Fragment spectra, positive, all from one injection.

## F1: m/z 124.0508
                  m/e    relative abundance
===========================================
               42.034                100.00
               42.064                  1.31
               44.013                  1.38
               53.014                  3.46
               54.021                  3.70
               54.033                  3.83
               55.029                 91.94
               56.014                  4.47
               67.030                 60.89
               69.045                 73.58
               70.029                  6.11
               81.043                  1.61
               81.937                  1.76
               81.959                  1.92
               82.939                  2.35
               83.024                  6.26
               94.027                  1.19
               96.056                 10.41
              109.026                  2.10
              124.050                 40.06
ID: Composition C5H6N3O+; not identified further. Observed at 457 s.
Peak formulas, by exact mass: 124.050 = C5H6N3O+ (precursor); 96.056 = C4H6N3+ loss of CO; 83.024 = C3H3N2O+ loss of C2H3N; 70.029 = C3H4NO+ loss of C2H2N2; 69.045 = C3H5N2+ loss of C2HNO; 67.030 = C3H3N2+ loss of C2H3NO; 56.014 = C2H2NO+ loss of C3H4N2; 55.029 = C2H3N2+ loss of C3H3NO; 42.034 = C2H4N+ loss of C3H2N2O

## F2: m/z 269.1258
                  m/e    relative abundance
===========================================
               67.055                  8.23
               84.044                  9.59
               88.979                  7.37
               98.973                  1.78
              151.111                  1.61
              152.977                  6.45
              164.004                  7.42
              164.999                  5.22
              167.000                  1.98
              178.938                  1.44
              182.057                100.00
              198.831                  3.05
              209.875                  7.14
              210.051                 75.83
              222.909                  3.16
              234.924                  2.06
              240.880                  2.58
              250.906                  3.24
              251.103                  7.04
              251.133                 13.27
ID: Composition C14H18N2NaO2+; not identified further. Another ion of the same compound would help confirm this. Observed at 449 s.
Peak formulas, by exact mass: 210.051 = C11H9NNaO2+ loss of C3H9N; 182.057 = C10H9NNaO+ loss of C4H9NO; 84.044 = C4H6NO+ loss of C10H12NNaO; 67.055 = C5H7+

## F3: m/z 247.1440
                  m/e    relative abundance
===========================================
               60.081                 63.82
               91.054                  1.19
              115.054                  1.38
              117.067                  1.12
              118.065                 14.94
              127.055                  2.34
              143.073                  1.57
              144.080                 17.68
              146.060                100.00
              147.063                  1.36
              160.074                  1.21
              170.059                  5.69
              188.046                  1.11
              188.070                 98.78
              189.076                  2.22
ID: Neutral formula C14H18N2O2 ([M+H]+); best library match Hypaphorine, SMILES C[N+](C)(C)C(Cc1c[nH]c2ccccc12)C(=O)[O-]. (Organic acids and derivatives / Carboxylic acids and derivatives). Observed at 450 s.
Peak formulas, by exact mass: 188.070 = C11H10NO2+ loss of C3H9N; 170.059 = C11H8NO+ loss of C3H11NO; 146.060 = C9H8NO+ loss of C5H11NO; 144.080 = C10H10N+ loss of C4H9NO2; 118.065 = C8H8N+ (*c1c[nH]c2ccccc12); 60.081 = C3H10N+ protonated trimethylamine

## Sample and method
Organism or sample type: Homo sapiens
MS platform: 6545 Q-TOF LC/MS
Project: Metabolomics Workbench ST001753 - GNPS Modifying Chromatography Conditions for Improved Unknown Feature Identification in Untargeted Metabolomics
Keywords: GNPS
